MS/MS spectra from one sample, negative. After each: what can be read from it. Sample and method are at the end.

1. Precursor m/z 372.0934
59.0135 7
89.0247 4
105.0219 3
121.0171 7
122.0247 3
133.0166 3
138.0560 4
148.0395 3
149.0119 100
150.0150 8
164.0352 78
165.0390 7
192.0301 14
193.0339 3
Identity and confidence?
Ion formula C15H18NO10-; adduct and structure open. Likely class: Organooxygen compounds. CE 50.
Peak assignments: 59.0135 C2H3O2-; 164.0352 C8H6NO3-; 192.0301 C9H6NO4-

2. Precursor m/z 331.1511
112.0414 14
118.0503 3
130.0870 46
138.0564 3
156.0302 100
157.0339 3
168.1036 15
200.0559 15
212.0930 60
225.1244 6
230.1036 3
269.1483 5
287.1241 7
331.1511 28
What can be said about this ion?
C14H23N2O7-; most likely C14H24N2O7 as [M-H]-. No structure assigned. Likely class: Carboxylic acids and derivatives. CE 50.
Peak assignments: 112.0414 C5H6NO2-; 130.0870 C6H12NO2-; 156.0302 C6H6NO4-; 168.1036 C9H14NO2-; 200.0559 C8H10NO5-; 212.0930 C10H14NO4-; 225.1244 C11H17N2O3-; 287.1241 C12H19N2O6- (loss of C2H4O); 331.1511 C14H23N2O7- (precursor)

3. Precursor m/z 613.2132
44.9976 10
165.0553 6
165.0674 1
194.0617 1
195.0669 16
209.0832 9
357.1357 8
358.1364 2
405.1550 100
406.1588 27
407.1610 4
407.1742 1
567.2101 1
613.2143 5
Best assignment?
Ion formula C28H37O15-; adduct and structure open. Likely class: Lignan glycosides. CE 50.
Peak assignments: 44.9976 CHO2-; 165.0553 C9H9O3-; 195.0669 C10H11O4-; 405.1550 C21H25O8-; 613.2143 C28H37O15- (precursor)

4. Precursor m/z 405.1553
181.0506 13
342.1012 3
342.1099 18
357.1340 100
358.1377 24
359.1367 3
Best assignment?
C21H25O8-; most likely C21H26O8 as [M-H]-. No structure assigned. CE 50.
Peak assignments: 181.0506 C9H9O4-; 357.1340 C20H21O6- (loss of CH4O2)

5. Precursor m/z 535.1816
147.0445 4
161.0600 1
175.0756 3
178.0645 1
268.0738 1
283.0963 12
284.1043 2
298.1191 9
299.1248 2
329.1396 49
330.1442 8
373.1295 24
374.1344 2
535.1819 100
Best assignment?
C26H31O12-; most likely C26H32O12 as [M-H]-. No structure assigned. CE 50.
Chance of each structure for C26H32O12 [M-H]-: 0.11 COc1cc(C2OCC(Cc3ccc(OC4OC(CO)C(O)C(O)C4O)c(OC)c3)C2C(=O)O)ccc1O (in silico); 0.04 COc1cc(CC2COC(c3ccc(OC4OC(CO)C(O)C(O)C4O)c(OC)c3)C2C(=O)O)ccc1O (in silico); 0.85 none of these
Peak assignments: 147.0445 C9H7O2-; 175.0756 C11H11O2-; 329.1396 C19H21O5-; 373.1295 C20H21O7-; 535.1819 C26H31O12- (precursor)

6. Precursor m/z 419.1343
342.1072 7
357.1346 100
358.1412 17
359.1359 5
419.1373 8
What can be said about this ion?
Ion formula C21H23O9-; adduct and structure open. CE 50.
Peak assignments: 357.1346 C20H21O6- (loss of CH2O3); 358.1412 C20H22O6-•; 419.1373 C21H23O9- (precursor)

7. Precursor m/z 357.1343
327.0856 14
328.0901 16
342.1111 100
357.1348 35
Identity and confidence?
C20H21O6-; most likely C20H22O6 as [M-H]-. No structure assigned. CE 50.
Peak assignments: 342.1111 C19H18O6-•; 357.1348 C20H21O6- (precursor)

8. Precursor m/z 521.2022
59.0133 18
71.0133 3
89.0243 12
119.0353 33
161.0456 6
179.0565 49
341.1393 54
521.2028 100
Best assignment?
Ion formula C26H33O11-; adduct and structure open. CE 50.
Peak assignments: 59.0133 C2H3O2-; 71.0133 C3H3O2-; 89.0243 C3H5O3-; 119.0353 C4H7O4-; 161.0456 C6H9O5-; 179.0565 C6H11O6-; 341.1393 C20H21O5-; 521.2028 C26H33O11- (precursor)

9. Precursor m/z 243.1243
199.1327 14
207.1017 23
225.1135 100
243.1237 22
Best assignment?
C12H19O5-; most likely C12H20O5 as [M-H]-. No structure assigned. CE 50.
Chance of each structure for C12H20O5 [M-H]-: 0.06 4-Oxododecanedioic acid, O=C(O)CCCCCCCC(=O)CCC(=O)O; 0.06 6-Oxododecanedioic acid, O=C(O)CCCCCC(=O)CCCCC(=O)O; 0.88 none of these
Peak assignments: 207.1017 C12H15O3- (loss of 2 H2O); 225.1135 C12H17O4- (loss of H2O); 243.1237 C12H19O5- (precursor)

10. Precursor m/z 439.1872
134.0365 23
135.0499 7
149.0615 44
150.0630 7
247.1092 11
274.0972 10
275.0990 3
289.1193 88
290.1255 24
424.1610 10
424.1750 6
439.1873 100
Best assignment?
Ion formula C24H27N2O6-; adduct and structure open. Likely class: Cinnamic acids and derivatives. CE 50.
Peak assignments: 134.0365 C8H6O2-•; 149.0615 C9H9O2-; 247.1092 C13H15N2O3-; 289.1193 C15H17N2O4-; 439.1873 C24H27N2O6- (precursor)

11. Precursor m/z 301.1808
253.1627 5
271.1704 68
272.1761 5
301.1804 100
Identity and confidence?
C19H25O3-; most likely C19H26O3 as [M-H]-. No structure assigned. CE 50.
Peak assignments: 271.1704 C18H23O2- (loss of CH2O); 301.1804 C19H25O3- (precursor)

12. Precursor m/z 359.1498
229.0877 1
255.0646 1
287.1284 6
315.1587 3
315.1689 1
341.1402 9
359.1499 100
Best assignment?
C20H23O6-; most likely C20H24O6 as [M-H]-. No structure assigned. CE 50.
Chance of each structure for C20H24O6 [M-H]-: 0.20 Villosin C, CC1(C)CCCC2(C)C1=C(O)C(=O)c1c(O)c3c(c(O)c12)OC(CO)C3; 0.03 CC1(C)CCCC2(C)c3c(c(O)c(CO)c4c3C(O)OC4=O)C(=O)CC12; 0.77 none of these
Peak assignments: 229.0877 C14H13O3-; 287.1284 C17H19O4- (loss of C3H4O2); 341.1402 C20H21O5- (loss of H2O); 359.1499 C20H23O6- (precursor)
